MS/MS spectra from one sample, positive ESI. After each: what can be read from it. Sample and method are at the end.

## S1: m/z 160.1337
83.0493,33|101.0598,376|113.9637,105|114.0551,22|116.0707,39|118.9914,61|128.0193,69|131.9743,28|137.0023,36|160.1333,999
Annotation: Composition C8H18NO2+; not identified further. tR 0.4 min.
Annotated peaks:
- 83.0493 C5H7O+
- 101.0598 C5H9O2+
- 116.0707 C5H10NO2+
- 160.1333 C8H18NO2+ (precursor)

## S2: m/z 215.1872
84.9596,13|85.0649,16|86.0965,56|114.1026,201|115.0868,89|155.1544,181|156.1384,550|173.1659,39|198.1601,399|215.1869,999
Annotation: Likely formula C10H22N4O ([M+H]+, ion C10H23N4O+). tR 1.0 min.
Possible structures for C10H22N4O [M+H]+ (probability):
- CC(C)CC(=O)NCCCCNC(=N)N (in silico), p=0.10
- N-[4-(diaminomethylideneamino)butyl]pentanamide, CCCCC(=O)NCCCCNC(=N)N (in silico), p=0.03
- something else, p=0.87
Annotated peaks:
- 86.0965 C5H12N+
- 114.1026 C5H12N3+
- 115.0868 C5H11N2O+
- 155.1544 C9H19N2+
- 156.1384 C9H18NO+
- 173.1659 C9H21N2O+
- 198.1601 C10H20N3O+
- 215.1869 C10H23N4O+ (precursor)

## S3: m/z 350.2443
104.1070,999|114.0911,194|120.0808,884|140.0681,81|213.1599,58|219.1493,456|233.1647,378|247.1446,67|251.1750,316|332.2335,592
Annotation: Likely formula C19H31N3O3 ([M+H]+, ion C19H32N3O3+). tR 3.0 min.
Possible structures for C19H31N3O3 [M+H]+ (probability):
- CC(C)C(CO)NC(=O)C(Cc1ccccc1)NC(=O)C(N)C(C)C (in silico), p=0.12
- something else, p=0.88
Annotated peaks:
- 104.1070 C5H14NO+
- 114.0911 C6H12NO+
- 120.0808 C8H10N+
- 213.1599 C11H21N2O2+
- 219.1493 C13H19N2O+
- 233.1647 C14H21N2O+
- 247.1446 C14H19N2O2+
- 251.1750 C14H23N2O2+
- 332.2335 C19H30N3O2+

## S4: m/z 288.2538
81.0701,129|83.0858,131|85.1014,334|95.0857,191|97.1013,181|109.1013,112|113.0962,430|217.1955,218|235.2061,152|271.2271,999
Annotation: Composition C16H34NO3+; not identified further. Likely class: Fatty Acyls. tR 5.1 min.
Annotated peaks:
- 81.0701 C6H9+
- 83.0858 C6H11+
- 85.1014 C6H13+
- 95.0857 C7H11+
- 97.1013 C7H13+
- 109.1013 C8H13+
- 113.0962 C7H13O+
- 217.1955 C16H25+
- 235.2061 C16H27O+
- 271.2271 C16H31O3+

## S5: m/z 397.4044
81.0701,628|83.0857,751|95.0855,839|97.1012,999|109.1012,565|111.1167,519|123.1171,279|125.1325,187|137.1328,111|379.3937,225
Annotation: Composition C26H53O2+; not identified further. Likely class: Fatty Acyls. tR 6.1 min.
Annotated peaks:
- 81.0701 C6H9+
- 83.0857 C6H11+
- 95.0855 C7H11+
- 97.1012 C7H13+
- 109.1012 C8H13+
- 111.1167 C8H15+
- 123.1171 C9H15+
- 125.1325 C9H17+
- 137.1328 C10H17+
- 379.3937 C26H51O+

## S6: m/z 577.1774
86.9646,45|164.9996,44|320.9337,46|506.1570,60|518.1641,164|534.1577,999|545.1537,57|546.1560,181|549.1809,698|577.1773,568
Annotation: The ion is best explained as C24H24F3N8O6+. tR 5.2 min.
Annotated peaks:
- 164.9996 C5H3F2O4+
- 506.1570 C24H21FN7O5+
- 545.1537 C23H20F3N8O5+
- 546.1560 C23H21F3N8O5+•
- 549.1809 C23H24F3N8O5+
- 577.1773 C24H24F3N8O6+ (precursor)

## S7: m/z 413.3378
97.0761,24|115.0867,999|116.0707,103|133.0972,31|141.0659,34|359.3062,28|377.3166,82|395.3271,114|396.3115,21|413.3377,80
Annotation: Likely formula C23H44N2O4 ([M+H]+, ion C23H45N2O4+). Likely class: Carboxylic acids and derivatives. tR 4.4 min.
Annotated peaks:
- 115.0867 C5H11N2O+
- 116.0707 C5H10NO2+
- 377.3166 C23H41N2O2+
- 395.3271 C23H43N2O3+
- 413.3377 C23H45N2O4+ (precursor)

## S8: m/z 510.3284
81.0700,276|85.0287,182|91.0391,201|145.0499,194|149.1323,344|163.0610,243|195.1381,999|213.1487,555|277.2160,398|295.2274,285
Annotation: Likely formula C24H44O10 ([M+NH4]+, ion C24H48NO10+). Likely class: Fatty Acyls. tR 3.4 min.
Annotated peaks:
- 81.0700 C6H9+
- 85.0287 C4H5O2+
- 91.0391 C3H7O3+
- 145.0499 C6H9O4+
- 149.1323 C11H17+
- 163.0610 C6H11O5+
- 195.1381 C12H19O2+
- 213.1487 C12H21O3+
- 277.2160 C18H29O2+

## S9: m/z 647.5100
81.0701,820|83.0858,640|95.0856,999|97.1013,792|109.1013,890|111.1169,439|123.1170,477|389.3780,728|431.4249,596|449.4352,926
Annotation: Likely formula C36H70O9 ([M+H]+, ion C36H71O9+). tR 6.6 min.
Possible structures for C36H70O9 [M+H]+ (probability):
- CC(O)CC(O)CCCCCCCCCCCCCCCCCCCCCCCC(=O)CCOC1OC(CO)C(O)C(O)C1O, p=0.11
- something else, p=0.89
Annotated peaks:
- 81.0701 C6H9+
- 83.0858 C6H11+
- 95.0856 C7H11+
- 97.1013 C7H13+
- 109.1013 C8H13+
- 111.1169 C8H15+
- 123.1170 C9H15+
- 449.4352 C30H57O2+

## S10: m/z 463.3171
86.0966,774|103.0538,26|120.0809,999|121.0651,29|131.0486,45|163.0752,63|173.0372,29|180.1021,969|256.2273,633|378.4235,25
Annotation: Likely formula C26H42N2O5 ([M+H]+, ion C26H43N2O5+). Likely class: Carboxylic acids and derivatives. tR 5.4 min.
Possible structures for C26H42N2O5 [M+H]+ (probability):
- CCCCCCCCC(O)C(=O)NC(CC(C)C)C(=O)NC(Cc1ccccc1)C(=O)OC (in silico), p=0.07
- CCCCCCCC(O)CC(=O)NC(CC(C)C)C(=O)NC(Cc1ccccc1)C(=O)OC (in silico), p=0.05
- something else, p=0.88
Annotated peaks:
- 86.0966 C5H12N+
- 120.0809 C8H10N+
- 131.0486 C9H7O+
- 163.0752 C10H11O2+
- 180.1021 C10H14NO2+
- 256.2273 C15H30NO2+

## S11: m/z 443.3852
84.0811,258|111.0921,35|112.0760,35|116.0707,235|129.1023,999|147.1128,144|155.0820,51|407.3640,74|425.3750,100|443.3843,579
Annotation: Level 3: related to the [M+H]+ ion of Lys-C16:0, CCCCCCCCCCCCCCCC(=O)NC(CCCCN)C(=O)O, with +C3H6O (+58.0419 Da). Formula C25H50N2O4, [M+H]+. Treat the relationship as a lead only. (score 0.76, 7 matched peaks). tR 5.0 min.
Annotated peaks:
- 84.0811 C5H10N+
- 112.0760 C6H10NO+
- 129.1023 C6H13N2O+
- 147.1128 C6H15N2O2+
- 407.3640 C25H47N2O2+
- 425.3750 C25H49N2O3+
- 443.3843 C25H51N2O4+ (precursor)

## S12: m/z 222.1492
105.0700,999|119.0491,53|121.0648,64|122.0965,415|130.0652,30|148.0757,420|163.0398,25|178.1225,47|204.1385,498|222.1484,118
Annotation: Composition C13H20NO2+; not identified further. Likely class: Fatty Acyls. tR 3.0 min.
Annotated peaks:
- 105.0700 C8H9+
- 119.0491 C8H7O+
- 121.0648 C8H9O+
- 122.0965 C8H12N+
- 148.0757 C9H10NO+
- 178.1225 C11H16NO+
- 204.1385 C13H18NO+
- 222.1484 C13H20NO2+ (precursor)

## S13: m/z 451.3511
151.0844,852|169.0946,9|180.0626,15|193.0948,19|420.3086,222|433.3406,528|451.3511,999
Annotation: Composition C24H48N2NaO4+; not identified further. tR 4.8 min.
Annotated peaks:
- 151.0844 C6H12N2NaO+
- 420.3086 C23H43NNaO4+
- 433.3406 C24H46N2NaO3+
- 451.3511 C24H48N2NaO4+ (precursor)

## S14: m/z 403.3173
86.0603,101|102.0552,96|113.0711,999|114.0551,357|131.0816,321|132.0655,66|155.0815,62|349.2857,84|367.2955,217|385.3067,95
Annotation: Likely formula C21H42N2O5 ([M+H]+, ion C21H43N2O5+). Likely class: Carboxylic acids and derivatives. tR 4.3 min.
Annotated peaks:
- 86.0603 C4H8NO+
- 102.0552 C4H8NO2+
- 113.0711 C5H9N2O+
- 114.0551 C5H8NO2+
- 131.0816 C5H11N2O2+
- 132.0655 C5H10NO3+
- 155.0815 C7H11N2O2+
- 349.2857 C21H37N2O2+
- 367.2955 C21H39N2O3+
- 385.3067 C21H41N2O4+

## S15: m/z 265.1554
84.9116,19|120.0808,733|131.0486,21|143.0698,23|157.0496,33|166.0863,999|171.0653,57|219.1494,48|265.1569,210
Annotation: Likely formula C14H20N2O3 ([M+H]+, ion C14H21N2O3+). Likely class: Carboxylic acids and derivatives. tR 2.6 min.
Possible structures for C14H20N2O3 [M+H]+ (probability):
- Valylphenylalanine, CC(C)C(N)C(=O)NC(Cc1ccccc1)C(=O)O, p=0.30
- something else, p=0.70
Annotated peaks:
- 120.0808 C8H10N+
- 166.0863 C9H12NO2+
- 219.1494 C13H19N2O+
- 265.1569 C14H21N2O3+ (precursor)

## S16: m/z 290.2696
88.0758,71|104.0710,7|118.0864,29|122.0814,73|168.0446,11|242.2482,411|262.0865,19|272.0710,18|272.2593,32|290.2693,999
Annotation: Likely formula C16H35NO3 ([M+H]+, ion C16H36NO3+). Likely class: Organonitrogen compounds. tR 4.1 min.
Possible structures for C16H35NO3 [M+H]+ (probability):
- N,N-bis(2-hydroxyethyl)dodecan-1-amine oxide, CCCCCCCCCCCC[N+]([O-])(CCO)CCO, p=0.46
- something else, p=0.54
Annotated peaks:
- 88.0758 C4H10NO+
- 118.0864 C5H12NO2+
- 122.0814 C4H12NO3+
- 242.2482 C15H32NO+
- 272.2593 C16H34NO2+
- 290.2693 C16H36NO3+ (precursor)

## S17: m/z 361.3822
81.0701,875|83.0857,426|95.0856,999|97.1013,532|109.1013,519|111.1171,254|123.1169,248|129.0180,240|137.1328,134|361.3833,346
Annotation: Composition C26H49+; not identified further. tR 6.1 min.
Annotated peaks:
- 81.0701 C6H9+
- 83.0857 C6H11+
- 95.0856 C7H11+
- 97.1013 C7H13+
- 109.1013 C8H13+
- 111.1171 C8H15+
- 123.1169 C9H15+
- 137.1328 C10H17+
- 361.3833 C26H49+ (precursor)

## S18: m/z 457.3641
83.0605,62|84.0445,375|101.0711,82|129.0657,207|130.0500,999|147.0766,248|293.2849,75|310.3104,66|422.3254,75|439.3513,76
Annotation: Likely formula C25H48N2O5 ([M+H]+, ion C25H49N2O5+). Likely class: Carboxylic acids and derivatives. tR 6.2 min.
Possible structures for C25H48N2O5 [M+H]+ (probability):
- CCCCCCCCCCCCCCCCCC(O)CC(=O)NC(CCC(N)=O)C(=O)O (in silico), p=0.20
- something else, p=0.80
Annotated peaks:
- 83.0605 C4H7N2+
- 84.0445 C4H6NO+
- 101.0711 C4H9N2O+
- 129.0657 C5H9N2O2+
- 130.0500 C5H8NO3+
- 147.0766 C5H11N2O3+
- 293.2849 C20H37O+
- 310.3104 C20H40NO+
- 422.3254 C25H44NO4+
- 439.3513 C25H47N2O4+

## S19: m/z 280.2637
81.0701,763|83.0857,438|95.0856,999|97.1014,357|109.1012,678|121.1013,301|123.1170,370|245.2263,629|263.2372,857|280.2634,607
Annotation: Composition C18H34NO+; not identified further. Likely class: Fatty Acyls. tR 6.1 min.
Annotated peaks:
- 81.0701 C6H9+
- 83.0857 C6H11+
- 95.0856 C7H11+
- 97.1014 C7H13+
- 109.1012 C8H13+
- 121.1013 C9H13+
- 123.1170 C9H15+
- 245.2263 C18H29+
- 263.2372 C18H31O+
- 280.2634 C18H34NO+ (precursor)

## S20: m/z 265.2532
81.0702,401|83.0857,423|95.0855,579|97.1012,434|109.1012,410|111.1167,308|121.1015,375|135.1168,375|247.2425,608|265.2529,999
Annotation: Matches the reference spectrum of FA 18:1: C18H34O2, ion [M+H-H2O]+. Compound class: fatty acid. tR 5.7 min.
Annotated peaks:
- 81.0702 C6H9+
- 83.0857 C6H11+
- 95.0855 C7H11+
- 97.1012 C7H13+
- 109.1012 C8H13+
- 111.1167 C8H15+
- 121.1015 C9H13+
- 135.1168 C10H15+
- 247.2425 C18H31+
- 265.2529 C18H33O+ (precursor)

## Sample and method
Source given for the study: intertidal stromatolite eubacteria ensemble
MS platform: Q Exactive
Preparation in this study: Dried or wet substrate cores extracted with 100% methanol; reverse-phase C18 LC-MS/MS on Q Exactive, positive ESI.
Sample: method: C18 reverse phase, positive ESI, Q Exactive; extract: methanol (100%); core depth: bottom; time: day 2; setting: Middle of pool; material: stromatolite substrate core
Title: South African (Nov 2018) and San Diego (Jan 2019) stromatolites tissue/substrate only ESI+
